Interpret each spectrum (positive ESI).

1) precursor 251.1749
strong (>30%): 86.096 [C5H12N+] 251.175 [precursor]
medium (5-30%): 84.081 [C5H10N+] 103.123 [C5H15N2+] 107.049 [C7H7O+] 149.060 [C9H9O2+] 234.148 [C14H20NO2+ (NH3 lost)]
weak (<5%): 72.081 [C4H10N+]
C14H23N2O2+; most likely C14H22N2O2 as [M+H]+. No structure assigned. tR 0.8 min.
Structure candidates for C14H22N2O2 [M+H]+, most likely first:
  NCCCCCNC(=O)CCc1ccc(O)cc1 (in silico), p=0.22
  none of these, p=0.78

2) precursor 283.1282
strong (>30%): 70.065 [C4H8N+] 84.081 [C5H10N+] 142.050 [C6H8NO3+] 283.126 [precursor]
medium (5-30%): 86.096 [C5H12N+] 89.060 [C4H9O2+] 114.055 [C5H8NO2+] 130.086 [C6H12NO2+] 133.086 [C6H13O3+] 140.070 [C7H10NO2+] 193.170 236.139 238.071 [C11H12NO5+ (C2H7N lost)] 265.118 [C13H17N2O4+ (H2O lost)]
C13H19N2O5+; most likely C13H18N2O5 as [M+H]+. No structure assigned. tR 0.8 min.

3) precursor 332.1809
strong (>30%): 86.096 [C5H12N+] 132.102 [C6H14NO2+] 173.092 [C7H13N2O3+] 187.108 [C8H15N2O3+]
medium (5-30%): 70.065 [C4H8N+] 72.081 [C4H10N+] 84.081 [C5H10N+] 102.055 [C4H8NO2+] 149.060 [C9H9O2+] 155.081 [C7H11N2O2+] 183.076 [C8H11N2O3+] 199.180 [C11H23N2O+] 201.087 [C8H13N2O4+] 227.175 [C12H23N2O2+]
C14H26N3O6+; most likely C14H25N3O6 as [M+H]+. No structure assigned. tR 0.8 min.

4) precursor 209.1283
strong (>30%): 96.044 [C5H6NO+] 209.128 [precursor]
medium (5-30%): 70.065 [C4H8N+] 71.086 [C5H11+] 72.081 [C4H10N+] 84.081 [C5H10N+] 84.960 109.076 [C6H9N2+] 126.102 148.112 [C10H14N+ (CH3NO2 lost)] 149.060 [C9H9O2+ (C2H8N2 lost)] 164.070 [C9H10NO2+ (C2H7N lost)] 191.118 [C11H15N2O+ (H2O lost)] 192.102 [C11H14NO2+ (NH3 lost)]
Composition C11H17N2O2+; not identified further. tR 0.9 min.

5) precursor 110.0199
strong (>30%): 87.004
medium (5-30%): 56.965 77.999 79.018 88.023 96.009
No confident match or formula. tR 0.9 min.

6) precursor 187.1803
strong (>30%): 86.096 [C5H12N+] 170.154 [C10H20NO+ (NH3 lost)] 187.180 [precursor]
medium (5-30%): 57.070 [C4H9+] 85.065 [C5H9O+] 103.123 [C5H15N2+ (C5H8O lost)] 114.091 [C6H12NO+ (C4H11N lost)] 146.060
C10H23N2O+; most likely C10H22N2O as [M+H]+. No structure assigned. tR 0.9 min.
Structure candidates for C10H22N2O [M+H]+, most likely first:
  C5:0 Cadaverine, CCCCC(=O)NCCCCCN (in silico), p=0.08
  N-(5-aminopentyl)-3-methylbutanamide, CC(C)CC(=O)NCCCCCN (in silico), p=0.04
  none of these, p=0.88

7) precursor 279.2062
strong (>30%): 84.081 [C5H10N+] 130.086 [C6H12NO2+] 150.128 [C10H16N+] 279.206 [precursor]
medium (5-30%): 70.065 [C4H8N+] 72.081 [C4H10N+] 86.096 [C5H12N+] 120.081 [C8H10N+] 149.023 166.086 [C9H12NO2+] 188.070 234.186 [C15H24NO+ (CH3NO lost)]
Composition C16H27N2O2+; not identified further. tR 0.9 min.

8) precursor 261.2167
strong (>30%): 84.081 [C5H10N+] 130.086 [C6H12NO2+] 261.217 [precursor]
medium (5-30%): 70.065 [C4H8N+] 72.081 [C4H10N+] 84.044 [C4H6NO+] 86.096 [C5H12N+] 95.060 [C5H7N2+] 112.087 114.128 [C7H16N+] 116.071 [C5H10NO2+] 132.102 [C6H14NO2+] 198.185 [C12H24NO+ (CH5NO2 lost)] 243.207 [C13H27N2O2+ (H2O lost)]
Composition C13H29N2O3+; not identified further. tR 0.9 min.

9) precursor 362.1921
strong (>30%): 74.060 [C3H8NO+] 86.096 [C5H12N+] 132.102 [C6H14NO2+] 140.070 [C7H10NO2+] 185.092 [C8H13N2O3+] 203.103 [C8H15N2O4+] 231.097 [C9H15N2O5+]
medium (5-30%): 57.070 [C4H9+] 84.045 [C4H6NO+] 84.081 [C5H10N+] 102.055 [C4H8NO2+] 168.065 [C8H10NO3+] 213.087 [C9H13N2O4+] 243.134 [C11H19N2O4+]
C15H28N3O7+; most likely C15H27N3O7 as [M+H]+. No structure assigned. tR 0.9 min.

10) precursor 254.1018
strong (>30%): 74.024 [C2H4NO2+] 84.081 [C5H10N+] 86.096 [C5H12N+] 129.070 [C10H9+] 135.080 [C9H11O+] 146.096 [C10H12N+] 160.075 [C10H10NO+ (C2H6O4 lost)] 162.092 [C10H12NO+ (C2H4O4 lost)] 172.076 [C11H10NO+ (CH6O4 lost)] 190.086 [C11H12NO2+ (CH2O2 + H2O lost)] 208.097 [C11H14NO3+ (CH2O2 lost)] 218.081 [C12H12NO3+ (2 H2O lost)] 254.099
medium (5-30%): 72.081 [C4H10N+]
C12H16NO5+; most likely C12H15NO5 as [M+H]+. No structure assigned. tR 0.9 min.
Structure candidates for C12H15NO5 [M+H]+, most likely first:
  4-amino-2-benzyl-2-hydroxypentanedioic acid, NC(CC(O)(Cc1ccccc1)C(=O)O)C(=O)O, p=0.18
  none of these, p=0.82

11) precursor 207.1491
strong (>30%): 72.081 [C4H10N+] 190.123 [C12H16NO+ (NH3 lost)] 207.149 [precursor]
medium (5-30%): 84.960 91.054 [C7H7+] 120.081 [C8H10N+ (C4H9NO lost)] 149.107 [C9H13N2+ (C3H6O lost)] 184.969
weak (<5%): 143.997 191.127
C12H19N2O+; most likely C12H18N2O as [M+H]+. No structure assigned. tR 1.0 min.
Structure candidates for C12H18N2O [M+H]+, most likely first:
  N-(4-aminobutyl)-2-phenylacetamide, NCCCCNC(=O)Cc1ccccc1 (in silico), p=0.22
  none of these, p=0.78

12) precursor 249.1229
strong (>30%): 178.086 [C10H12NO2+ (C3H5NO lost)]
medium (5-30%): 72.081 [C4H10N+] 84.081 [C5H10N+] 86.096 [C5H12N+] 120.081 [C8H10N+] 132.081 [C9H10N+] 144.081 [C10H10N+] 158.096 [C11H12N+ (C2H5NO3 lost)] 172.076 [C11H10NO+ (C2H7NO2 lost)] 179.090 214.086 [C13H12NO2+ (H2O + NH3 lost)] 231.113 [C13H15N2O2+ (H2O lost)] 232.097 [C13H14NO3+ (NH3 lost)] 249.123 [precursor]
Composition C13H17N2O3+; not identified further. tR 1.0 min.

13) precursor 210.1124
strong (>30%): 62.060 [C2H8NO+] 107.049 [C7H7O+] 187.008 197.056
medium (5-30%): 71.049 [C4H7O+] 87.044 [C4H7O2+] 116.966 169.061 188.010 192.101 [C11H14NO2+ (H2O lost)] 193.085 [C11H13O3+ (NH3 lost)] 210.112 [precursor]
weak (<5%): 139.982
C11H16NO3+; most likely C11H15NO3 as [M+H]+. No structure assigned. tR 1.0 min.
Structure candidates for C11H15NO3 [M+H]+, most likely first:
  N-(2-hydroxyethyl)-3-(4-hydroxyphenyl)propanamide, O=C(CCc1ccc(O)cc1)NCCO, p=0.28
  NCCOC(=O)CCc1ccc(O)cc1 (in silico), p=0.11
  none of these, p=0.61

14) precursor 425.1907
strong (>30%): 70.065 [C4H8N+] 389.171 [C20H25N2O6+ (2 H2O lost)]
medium (5-30%): 72.081 [C4H10N+] 81.034 [C5H5O+] 84.081 [C5H10N+] 86.097 [C5H12N+] 136.076 [C8H10NO+] 178.086 [C10H12NO2+] 196.097 [C10H14NO3+] 214.107 [C10H16NO4+] 232.118 [C10H18NO5+] 263.138 [C14H19N2O3+] 390.174 407.182 [C20H27N2O7+ (H2O lost)]
C20H29N2O8+; most likely C20H28N2O8 as [M+H]+. No structure assigned. tR 1.0 min.
Structure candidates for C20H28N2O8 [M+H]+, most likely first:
  O=C(O)C(Cc1ccccc1)NC(=O)C1CCCN1CC(=O)C(O)C(O)C(O)CO (in silico), p=0.10
  O=C(O)C(Cc1ccccc1)NC(=O)C1CCCN1CC1(O)OC(CO)C(O)C1O (in silico), p=0.09
  none of these, p=0.81

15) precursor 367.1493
strong (>30%): 142.050 [C6H8NO3+] 188.071 [C11H10NO2+] 229.098 [C13H13N2O2+] 230.081 [C13H12NO3+]
medium (5-30%): 70.065 [C4H8N+] 72.081 [C4H10N+] 84.044 [C4H6NO+] 84.081 [C5H10N+] 114.055 [C5H8NO2+] 144.081 [C10H10N+] 147.058 156.081 [C11H10N+] 170.045 [C7H8NO4+] 247.108 [C13H15N2O3+]
Ion formula probably C17H23N2O7+. tR 1.0 min.

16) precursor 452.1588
strong (>30%): 120.081 [C8H10N+] 146.027 [C5H8NO2S+] 156.077 [C6H10N3O2+] 268.108 305.090 [C10H17N4O5S+] 314.113 331.140 [C16H19N4O4+] 452.160 [precursor]
medium (5-30%): 72.081 [C4H10N+] 84.081 [C5H10N+] 86.096 [C5H12N+] 97.040 [C4H5N2O+] 139.050 [C6H7N2O2+] 191.048
Composition C19H26N5O6S+; not identified further. tR 1.1 min.

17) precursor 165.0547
strong (>30%): 137.060 [C8H9O2+ (CO lost)] 165.055 [precursor]
medium (5-30%): 109.065 [C7H9O+ (C2O2 lost)] 123.044 [C7H7O2+ (C2H2O lost)] 138.063 141.979
weak (<5%): 142.967
Composition C9H9O3+; not identified further. tR 1.1 min.

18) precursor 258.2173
strong (>30%): 86.097 [C5H12N+] 103.123 [C5H15N2+] 128.107 [C7H14NO+] 258.217 [precursor]
medium (5-30%): 70.065 [C4H8N+] 72.081 [C4H10N+] 84.081 [C5H10N+]
C13H28N3O2+; most likely C13H27N3O2 as [M+H]+. No structure assigned. Likely class: Carboxylic acids and derivatives. tR 1.1 min.
Structure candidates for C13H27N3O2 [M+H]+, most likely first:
  CC(=O)NC(CC(C)C)C(=O)NCCCCCN (in silico), p=0.10
  CCC(C)C(NC(C)=O)C(=O)NCCCCCN (in silico), p=0.08
  none of these, p=0.82

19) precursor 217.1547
strong (>30%): 86.096 [C5H12N+]
medium (5-30%): 104.071 [C4H10NO2+] 154.123 [C9H16NO+ (CH5NO2 lost)] 172.133 [C9H18NO2+ (CH3NO lost)] 194.943
weak (<5%): 72.081 [C4H10N+]
C10H21N2O3+; most likely C10H20N2O3 as [M+H]+. No structure assigned. tR 1.1 min.

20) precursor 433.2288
strong (>30%): 72.081 [C4H10N+] 217.082 [C8H13N2O5+]
medium (5-30%): 74.060 [C3H8NO+] 86.096 [C5H12N+] 129.066 [C5H9N2O2+] 171.077 [C7H11N2O3+] 189.087 [C7H13N2O4+] 217.154 [C10H21N2O3+] 316.148
weak (<5%): 70.065 [C4H8N+] 84.081 [C5H10N+]
C18H33N4O8+; most likely C18H32N4O8 as [M+H]+. No structure assigned. tR 1.1 min.
Structure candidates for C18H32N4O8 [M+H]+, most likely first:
  CC(C)C(NC(=O)C(NC(=O)C(CC(=O)O)NC(=O)C(N)C(C)O)C(C)C)C(=O)O (in silico), p=0.12
  none of these, p=0.88

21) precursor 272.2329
strong (>30%): 90.055 [C3H8NO2+] 100.076 [C5H10NO+] 272.233 [precursor]
medium (5-30%): 57.070 [C4H9+] 70.065 [C4H8N+] 72.081 [C4H10N+] 84.081 [C5H10N+] 86.096 [C5H12N+] 156.138 [C9H18NO+]
weak (<5%): 71.086 [C5H11+] 107.049 [C7H7O+] 255.207 [C14H27N2O2+ (NH3 lost)]
C14H30N3O2+; most likely C14H29N3O2 as [M+H]+. No structure assigned. tR 1.1 min.

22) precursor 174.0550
strong (>30%): 146.060 [C9H8NO+ (CO lost)] 156.102 174.055 [precursor]
medium (5-30%): 81.070 86.060 86.097 90.055 122.019 150.014 151.937
weak (<5%): 57.070 114.092 147.063 156.138
C10H8NO2+; most likely C10H7NO2 as [M+H]+. No structure assigned. tR 1.2 min.
Structure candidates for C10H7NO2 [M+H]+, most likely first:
  2-quinolinecarboxylic acid, O=C(O)c1ccc2ccccc2n1, p=0.46
  none of these, p=0.54

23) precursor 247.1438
strong (>30%): 60.081 [C3H10N+ protonated trimethylamine] 146.060 [C9H8NO+] 188.071 [C11H10NO2+ (C3H9N lost)]
medium (5-30%): 144.081 [C10H10N+] 189.074 202.086 247.143 [precursor]
[M+H]+, C14H18N2O2, C[N+](C)(C)C(Cc1c[nH]c2ccccc12)C(=O)[O-], Hypaphorine [level 2] Isomers are not excluded. tR 1.2 min.

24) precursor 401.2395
strong (>30%): 70.065 [C4H8N+] 187.107 [C8H15N2O3+]
medium (5-30%): 72.081 [C4H10N+] 84.081 [C5H10N+] 86.096 [C5H12N+] 110.072 [C5H8N3+] 187.144 [C9H19N2O2+]
C18H33N4O6+; most likely C18H32N4O6 as [M+H]+. No structure assigned. tR 1.2 min.
Structure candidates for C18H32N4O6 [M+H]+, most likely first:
  CCC(C)C(NC(=O)C(N)C(C)O)C(=O)N1CCCC1C(=O)NC(C)C(=O)O (in silico), p=0.08
  CC(C)CC(NC(=O)C(N)C(C)O)C(=O)N1CCCC1C(=O)NC(C)C(=O)O (in silico), p=0.06
  none of these, p=0.86

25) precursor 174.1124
strong (>30%): 57.070 [C4H9+] 85.065 [C5H9O+ (C3H7NO2 lost)] 90.055 [C3H8NO2+ (C5H8O lost)] 146.060 156.102 [C8H14NO2+ (H2O lost)]
medium (5-30%): 72.045 [C3H6NO+] 114.091 [C6H12NO+ (C2H4O2 lost)] 122.019 150.014
C8H16NO3+; most likely C8H15NO3 as [M+H]+. No structure assigned. tR 1.2 min.

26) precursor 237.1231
strong (>30%): 84.081 [C5H10N+] 120.081 [C8H10N+] 148.112 [C10H14N+ (C2H3NO3 lost)] 175.123 [C11H15N2+ (CH2O3 lost)] 213.923
medium (5-30%): 55.935 70.065 [C4H8N+] 72.081 [C4H10N+] 86.096 [C5H12N+] 87.044 [C4H7O2+] 94.065 [C6H8N+] 151.123 [C9H15N2+ (C3H2O3 lost)] 158.097 [C11H12N+ (CH5NO3 lost)] 237.125 [precursor]
Composition C12H17N2O3+; not identified further. tR 1.2 min.

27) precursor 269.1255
strong (>30%): 182.058 [C10H9NNaO+ (C4H9NO lost)] 210.053 [C11H9NNaO2+ (C3H9N lost)] 269.126 [precursor]
medium (5-30%): 84.081 [C5H10N+] 86.060 [C4H8NO+] 211.055
weak (<5%): 86.096 [C5H12N+]
Composition C14H18N2NaO2+; not identified further. Another ion of the same compound would help confirm this. tR 1.2 min.

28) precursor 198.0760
strong (>30%): 110.060 [C6H8NO+ (C3H4O3 lost)] 134.096 152.071 [C8H10NO2+ (CH2O2 lost)] 170.081 [C8H12NO3+ (CO lost)] 174.985
medium (5-30%): 84.081 [C5H10N+] 122.060 [C7H8NO+ (C2H4O3 lost)] 125.002 135.100 154.086 [C8H12NO2+ (CO2 lost)] 158.003 180.066 [C9H10NO3+ (H2O lost)] 181.086 198.076 [precursor]
C9H12NO4+; most likely C9H11NO4 as [M+H]+. No structure assigned. tR 1.3 min.

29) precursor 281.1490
strong (>30%): 281.149 [precursor]
medium (5-30%): 72.081 [C4H10N+] 84.081 [C5H10N+] 86.096 [C5H12N+] 90.055 [C3H8NO2+] 96.044 [C5H6NO+] 129.102 [C6H13N2O+] 147.092 [C9H11N2+] 213.007
weak (<5%): 69.070 [C5H9+] 70.065 [C4H8N+] 88.039 [C3H6NO2+] 110.071 231.018
Composition C14H21N2O4+; not identified further. tR 1.3 min.

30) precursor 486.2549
strong (>30%): 70.065 [C4H8N+] 143.118 [C7H15N2O+] 187.108 [C8H15N2O3+]
medium (5-30%): 84.081 [C5H10N+] 86.097 [C5H12N+] 90.055 [C3H8NO2+] 102.055 [C4H8NO2+] 171.113 [C8H15N2O2+] 181.097 [C9H13N2O2+] 209.091 [C10H13N2O3+]
Composition C21H36N5O8+; not identified further. tR 1.3 min.

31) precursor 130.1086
strong (>30%): 60.056 71.061 [C3H7N2+ (CH5N3 lost)] 87.004 130.109 [precursor]
medium (5-30%): 84.081 85.051 88.087 [C3H10N3+ (CH2N2 lost)] 97.008 113.082 [C4H9N4+ (NH3 lost)] 113.964 114.091
weak (<5%): 72.081 88.953 96.009
C4H12N5+; most likely C4H11N5 as [M+H]+. No structure assigned. Likely class: Organonitrogen compounds. tR 1.3 min.

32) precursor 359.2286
strong (>30%): 72.081 [C4H10N+] 118.086 [C5H12NO2+] 143.118 [C7H15N2O+] 171.113 [C8H15N2O2+] 189.123 [C8H17N2O3+]
medium (5-30%): 58.066 [C3H8N+] 70.065 [C4H8N+] 81.033 [C5H5O+] 84.081 [C5H10N+] 86.096 [C5H12N+] 116.071 [C5H10NO2+] 129.102 [C6H13N2O+] 197.128 [C10H17N2O2+] 242.150 [C11H20N3O3+]
C16H31N4O5+; most likely C16H30N4O5 as [M+H]+. No structure assigned. tR 1.3 min.

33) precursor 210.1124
strong (>30%): 96.044 [C5H6NO+] 210.112 [precursor]
medium (5-30%): 72.081 [C4H10N+] 122.071 123.044 [C7H7O2+ (C4H9NO lost)] 131.049 [C9H7O+ (C2H9NO2 lost)] 149.060 [C9H9O2+ (C2H7NO lost)] 150.063
weak (<5%): 69.070 [C5H9+] 70.065 [C4H8N+] 84.081 [C5H10N+] 165.102 182.045 192.101 [C11H14NO2+ (H2O lost)]
Composition C11H16NO3+; not identified further. tR 1.3 min.

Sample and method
Source: Homo sapiens
Acquired on: Q Exactive
This injection: material: stool; treatment: stored dry (no buffer); method: C18 RP UHPLC positive, Q Exactive
Data set: Neurogerm Core buffer-stored samples.
Keywords: GNPS, Metabolomics, Stool, Feces, Buffered, Optimization
